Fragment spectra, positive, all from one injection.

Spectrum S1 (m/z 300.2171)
76.040 7 C2H6NO2+
95.086 6 C7H11+
153.054 6 C8H9O3+
161.133 11 C12H17+
179.143 9 C12H19O+
236.165 12 C14H22NO2+ (C2H8O2 lost)
237.149 100 C14H21O3+ (C2H9NO lost)
243.160 5 C13H23O4+ (C3H7N lost)
254.175 6 C14H24NO3+ (C2H6O lost)
282.170 8
Assignment: Ion formula C16H30NO4+; adduct and structure open. Eluted at 8.7 min.

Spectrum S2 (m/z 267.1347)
150.091 9 C9H12NO+
225.124 38 C11H17N2O3+ (C2H2O lost)
250.108 13 C13H16NO4+ (NH3 lost)
253.119 100 C12H17N2O4+ (CH2 lost)
267.136 11 C13H19N2O4+ precursor
Assignment: Tentative composition C13H19N2O4+. Eluted at 7.6 min.

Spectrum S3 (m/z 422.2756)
67.055 8 C5H7+
69.070 14 C5H9+
81.070 15 C6H9+
83.086 13 C6H11+
85.029 13 C4H5O2+
95.086 16 C7H11+
97.101 22 C7H13+
107.086 11 C8H11+
109.101 22 C8H13+
111.117 11 C8H15+
119.086 15 C9H11+
121.101 9 C9H13+
123.117 14 C9H15+
133.101 24 C10H13+
147.117 14 C11H15+
151.112 8 C10H15O+
161.133 9 C12H17+
165.164 13 C12H21+
189.164 90 C14H21+
207.175 100 C14H23O+
225.186 10 C14H25O2+
243.195 12 C14H27O3+
Assignment: Likely formula C20H36O8 ([M+NH4]+, ion C20H40NO8+). Eluted at 8.9 min.
Possible structures for C20H36O8 [M+NH4]+ (probability): CCC(CCCCCC=CCCCC(=O)O)OC1OC(CO)C(O)C(O)C1O, p=0.07; CC(CCCCCCC=CCCCC(=O)O)OC1OC(CO)C(O)C(O)C1O (in silico), p=0.03; none of these, p=0.90

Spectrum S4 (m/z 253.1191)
211.108 35 C10H15N2O3+ (C2H2O lost)
236.092 17 C12H14NO4+ (NH3 lost)
239.103 100 C11H15N2O4+ (CH2 lost)
253.119 16 C12H17N2O4+ precursor
Assignment: Likely formula C12H16N2O4 ([M+H]+, ion C12H17N2O4+). Eluted at 6.6 min.

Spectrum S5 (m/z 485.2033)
69.034 4 C4H5O+
91.054 100 C7H7+
263.118 18 C17H15N2O+
307.129 11 C15H19N2O5+
309.125 20 C18H17N2O3+
320.140 4 C19H18N3O2+
335.127 5
381.181 6 C22H25N2O4+
397.176 42 C22H25N2O5+ (C2H4N2O2 lost)
468.177 13 C24H26N3O7+ (NH3 lost)
Assignment: Ion formula C24H29N4O7+; adduct and structure open. Eluted at 8.5 min.

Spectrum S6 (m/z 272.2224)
69.070 5 C5H9+
74.060 80 C3H8NO+
81.070 6 C6H9+
83.086 4 C6H11+
90.055 6
92.071 100 C3H10NO2+
140.107 9
167.086 6
254.212 76 C15H28NO2+ (H2O lost)
272.222 24 C15H30NO3+ precursor
Assignment: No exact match. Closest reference: 3-hydroxylauroyl homoserine, CCCCCCCCCC(O)CC(=O)NC(CCO)C(=O)O ([M+H-H2O]+ 300.2169), shifted by -27.9949 (-CO). That gives C15H30NO3+. Treat the relationship as a lead only. Eluted at 7.2 min.

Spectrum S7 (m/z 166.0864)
84.012 5
102.022 14
119.962 5
120.081 100 C8H10N+ (CH2O2 lost)
142.967 21
142.978 21
143.036 8
156.958 4
166.087 14 C9H12NO2+ precursor
Assignment: Ion formula C9H12NO2+; adduct and structure open. Eluted at 7.5 min.
Possible structures (probability): Cinnamic acid, O=C(O)C=Cc1ccccc1 as [M+NH4]+, p=0.30; Phenylalanine, NC(Cc1ccccc1)C(=O)O as [M+H]+, p=0.09; none of these, p=0.61

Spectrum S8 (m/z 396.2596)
81.070 8 C6H9+
83.086 8 C6H11+
85.029 7 C4H5O2+
95.086 5 C7H11+
97.065 5 C6H9O+
97.101 6 C7H13+
107.086 9 C8H11+
111.081 5 C7H11O+
121.101 7 C9H13+
125.096 5 C8H13O+
163.148 58 C12H19+
181.159 70 C12H21O+
199.169 100 C12H23O2+
Assignment: Likely formula C18H34O8 ([M+NH4]+, ion C18H38NO8+). Eluted at 7.9 min.

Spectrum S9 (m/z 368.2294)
69.070 5 C5H9+
85.029 6 C4H5O2+
95.086 5 C7H11+
97.065 5 C6H9O+
107.086 4 C8H11+
135.117 31 C10H15+
140.071 4
153.128 69 C10H17O+
171.138 100 C10H19O2+
Assignment: Level 3: related to the [M+NH4]+ ion of 2-(hydroxymethyl)-6-(6-hydroxy-6-methyl-3-propan-2-ylcyclohex-3-en-1-yl)oxyoxane-3,4,5-triol, CC(C)C1=CCC(C)(O)C(OC2OC(CO)C(O)C(O)C2O)C1, with +H2O (+18.0106 Da). That gives C16H34NO8+. The scaffold is a hypothesis. Eluted at 6.6 min.

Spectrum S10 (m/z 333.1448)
69.070 11 C5H9+
120.081 100 C8H10N+
140.071 42 C7H10NO2+
166.086 43 C9H12NO2+
168.066 87 C8H10NO3+
287.139 10 C16H19N2O3+ (CH2O2 lost)
Assignment: Ion formula C17H21N2O5+; adduct and structure open. Eluted at 6.9 min.

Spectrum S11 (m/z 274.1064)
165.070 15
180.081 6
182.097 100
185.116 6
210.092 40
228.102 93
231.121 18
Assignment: No annotation. Eluted at 7.9 min.

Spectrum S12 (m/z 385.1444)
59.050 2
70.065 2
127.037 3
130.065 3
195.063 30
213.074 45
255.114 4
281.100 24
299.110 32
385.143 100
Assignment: Not annotated. Eluted at 7.8 min.

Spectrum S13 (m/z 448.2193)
83.049 8 C5H7O+
97.065 9 C6H9O+
105.070 8 C8H9+
107.049 5 C7H7O+
107.086 7 C8H11+
119.086 4 C9H11+
121.065 7 C8H9O+
125.060 36 C7H9O2+
143.070 34 C7H11O3+
145.101 29 C11H13+
151.076 7 C9H11O2+
159.117 8 C12H15+
163.112 100 C11H15O+
173.096 32 C12H13O+
177.127 8 C12H17O+
187.112 25 C13H15O+
191.107 29 C12H15O2+
205.123 22 C13H17O2+
215.107 28 C14H15O2+
233.117 67 C14H17O3+
251.128 14 C14H19O4+
269.138 6 C14H21O5+
Assignment: Likely formula C20H30O10 ([M+NH4]+, ion C20H34NO10+). Eluted at 7.0 min.
Possible structures for C20H30O10 [M+NH4]+ (probability): CC(C=CC(=O)O)=CC=CCC(OC1OC(CO)C(O)C(O)C1O)C(C)CC(=O)O, p=0.41; none of these, p=0.59

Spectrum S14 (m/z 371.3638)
72.045 2 C3H6NO+
72.081 7 C4H10N+
114.091 33 C6H12NO+
294.315 4 C20H40N+ (C2H7NO2 lost)
312.326 5 C20H42NO+ (C2H5NO lost)
353.353 17 C22H45N2O+ (H2O lost)
371.364 100 C22H47N2O2+ precursor
Assignment: Likely formula C22H46N2O2 ([M+H]+, ion C22H47N2O2+). Eluted at 8.5 min.

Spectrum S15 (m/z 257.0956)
61.011 12 C2H5S+
120.081 77 C8H10N+
133.032 59 C5H9O2S+
140.071 11 C7H10NO2+
163.087 15 C9H11N2O+ (C2H6O2S lost)
164.071 50 C9H10NO2+ (C2H7NOS lost)
166.087 20 C9H12NO2+ (C2H5NOS lost)
168.085 9 C9H14NS+ (C2H3NO3 lost)
191.972 5
192.974 5
212.075 9 C10H14NO2S+ (CH3NO lost)
214.090 100 C10H16NO2S+ (HNCO lost)
240.070 7 C11H14NO3S+ (NH3 lost)
257.095 12 C11H17N2O3S+ precursor
Assignment: Likely formula C11H16N2O3S ([M+H]+, ion C11H17N2O3S+). Class: Carboxylic acids and derivatives. Eluted at 6.6 min.

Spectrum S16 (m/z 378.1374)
57.034 9 C3H5O+
61.011 16 C2H5S+
85.029 9 C4H5O2+
87.026 18 C4H7S+
103.039 17 C4H7O3+
133.032 100 C5H9O2S+
168.081 17 C12H10N+
180.081 10 C13H10N+
182.097 14 C13H12N+
194.097 9 C14H12N+
196.112 14 C14H14N+
214.086 29 C13H12NO2+
224.107 32 C15H14NO+
240.103 11
284.128 11 C17H18NO3+ (C2H6O2S lost)
288.105 59 C16H18NO2S+ (C3H6O3 lost)
300.106 55 C17H18NO2S+ (C2H6O3 lost)
314.122 21 C18H20NO2S+ (CH2O2 + H2O lost)
318.116 69 C17H20NO3S+ (C2H4O2 lost)
342.117 19 C19H20NO3S+ (2 H2O lost)
360.128 12 C19H22NO4S+ (H2O lost)
378.138 43 C19H24NO5S+ precursor
Assignment: Likely formula C19H23NO5S ([M+H]+, ion C19H24NO5S+). Eluted at 8.6 min.

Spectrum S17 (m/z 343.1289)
57.034 24 C3H5O+
144.081 18 C10H10N+
154.065 8 C11H8N+
156.081 11 C11H10N+
170.060 12 C11H8NO+
170.097 100 C12H12N+
171.092 19 C11H11N2+
196.076 45 C13H10NO+
200.071 16 C12H10NO2+
213.102 99 C13H13N2O+
241.098 9 C14H13N2O2+
242.082 54 C14H12NO3+
259.108 62 C14H15N2O3+ (C4H4O2 lost)
297.125 16
325.116 5
Assignment: Tentative composition C18H19N2O5+. Eluted at 9.0 min.

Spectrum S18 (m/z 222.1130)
67.055 4 C5H7+
82.065 42 C5H8N+
94.065 16 C6H8N+
95.049 6 C6H7O+
98.976 16
110.060 41 C6H8NO+
113.060 15 C6H9O2+
116.986 14
134.997 8
138.055 100 C7H8NO2+ (C5H8O lost)
140.002 5
148.112 37 C10H14N+ (C2H2O3 lost)
158.013 10
176.107 6 C11H14NO+ (CH2O2 lost)
194.118 98 C11H16NO2+ (CO lost)
205.134 4
222.113 11 C12H16NO3+ precursor
Assignment: Likely formula C12H15NO3 ([M+H]+, ion C12H16NO3+). Eluted at 7.6 min.
Possible structures for C12H15NO3 [M+H]+ (probability): CCC(C)C1C(=O)OCc2ccc(C=O)n21, p=0.42; Cc1ccc(C=O)n1C1C(=O)OC(C)C1C (in silico), p=0.03; none of these, p=0.55

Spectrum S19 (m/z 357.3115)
72.045 3 C3H6NO+
72.081 7 C4H10N+
74.060 3 C3H8NO+
114.092 32 C6H12NO+
226.217 1 C14H28NO+
254.212 2 C15H28NO2+
298.275 19 C18H36NO2+ (C2H5NO lost)
357.312 100 C20H41N2O3+ precursor
Assignment: Ion formula C20H41N2O3+; adduct and structure open. Eluted at 7.6 min.
Possible structures for C20H40N2O3 [M+H]+ (probability): CC(=O)NCCCCNCCCCCCCCCCCCCC(=O)O (in silico), p=0.13; none of these, p=0.87

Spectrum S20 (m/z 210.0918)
81.070 1
109.064 1
115.046 1
115.055 3 C9H7+ (C5H5NO lost)
134.059 1
134.105 3
137.096 2
138.100 2
140.033 1
164.107 4
165.070 17 C13H9+ (CH3NO lost)
167.073 6
168.078 1
169.123 1
180.082 1 C13H10N+ (CH2O lost)
181.089 2 C13H11N+•
182.097 16 C13H12N+ (CO lost)
192.102 1
199.782 1
208.075 3
210.092 100 C14H12NO+ precursor
Assignment: Ion formula C14H12NO+; adduct and structure open. Eluted at 7.9 min.

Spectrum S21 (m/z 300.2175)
56.050 9 C3H6N+
74.060 29 C3H8NO+
81.070 11 C6H9+
83.086 5 C6H11+
95.086 4 C7H11+
102.055 62 C4H8NO2+
107.086 4 C8H11+
120.066 100 C4H10NO3+
163.148 5 C12H19+
282.207 16 C16H28NO3+ (H2O lost)
300.217 8 C16H30NO4+ precursor
Assignment: Likely formula C16H29NO4 ([M+H]+, ion C16H30NO4+). Eluted at 7.8 min.

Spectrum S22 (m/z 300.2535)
67.055 9 C5H7+
79.055 10 C6H7+
81.070 32 C6H9+
93.070 40 C7H9+
95.086 100 C7H11+
105.070 39 C8H9+
107.086 36 C8H11+
109.102 20 C8H13+
111.081 11 C7H11O+
119.086 49 C9H11+
121.101 23 C9H13+
133.101 27 C10H13+
145.102 18 C11H13+
147.117 54 C11H15+
159.118 18 C12H15+
161.133 35 C12H17+
173.133 13
187.148 13 C14H19+
201.164 17 C15H21+ (C2H13NO3 lost)
202.172 10
227.180 14
283.247 13
Assignment: Tentative composition C17H34NO3+. Eluted at 8.4 min.

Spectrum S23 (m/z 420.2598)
67.055 26 C5H7+
79.055 12 C6H7+
81.070 29 C6H9+
85.029 8 C4H5O2+
93.070 30 C7H9+
95.086 36 C7H11+
107.085 27 C8H11+
109.101 35 C8H13+
121.101 46 C9H13+
123.117 15 C9H15+
131.086 15 C10H11+
135.081 10 C9H11O+
145.101 11 C11H13+
149.096 30 C10H13O+
161.133 9 C12H17+
163.112 11 C11H15O+
163.148 40 C12H19+
167.107 16 C10H15O2+
181.122 8 C11H17O2+
187.148 36 C14H19+
205.159 38 C14H21O+
223.170 100 C14H23O2+
Assignment: Ion formula C20H38NO8+; adduct and structure open. Eluted at 8.4 min.

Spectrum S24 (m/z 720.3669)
61.029 5 C2H5O2+
69.034 5 C4H5O+
85.029 76 C4H5O2+
91.039 5 C3H7O3+
97.029 21 C5H5O2+
109.029 8 C6H5O2+
127.039 31 C6H7O3+
145.050 47 C6H9O4+
163.060 10 C6H11O5+
163.148 26 C12H19+
181.159 41 C12H21O+
199.169 100 C12H23O2+
325.113 6 C12H21O10+
Assignment: Likely formula C30H54O18 ([M+NH4]+, ion C30H58NO18+). Eluted at 7.1 min.

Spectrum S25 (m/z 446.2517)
56.050 5 C3H6N+
74.060 81 C3H8NO+
86.097 60 C5H12N+
101.024 5 C4H5O3+
132.102 20 C6H14NO2+
168.102 8 C9H14NO2+
186.113 62 C9H16NO3+
187.144 20 C9H19N2O2+
214.108 28 C10H16NO4+
215.139 15 C10H19N2O3+
233.150 100 C10H21N2O4+
297.145 9 C14H21N2O5+
315.155 12 C14H23N2O6+
428.239 4 C20H34N3O7+ (H2O lost)
Assignment: Likely formula C20H35N3O8 ([M+H]+, ion C20H36N3O8+). Eluted at 7.2 min.
Possible structures for C20H35N3O8 [M+H]+ (probability): CCC(C)C(NC(=O)C(NC(=O)C(NC(=O)CCC(=O)O)C(C)CC)C(C)O)C(=O)O (in silico), p=0.17; none of these, p=0.83

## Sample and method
Organism: Bacteroides thetaiotaomicron
Instrument: Q Exactive
Extract: C18 SPE, methanol-water (1:1)
Strain: VPI-5482
Treatment: Fries extract
Method: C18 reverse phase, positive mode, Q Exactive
Medium: PSB
Time: 72 h
Title: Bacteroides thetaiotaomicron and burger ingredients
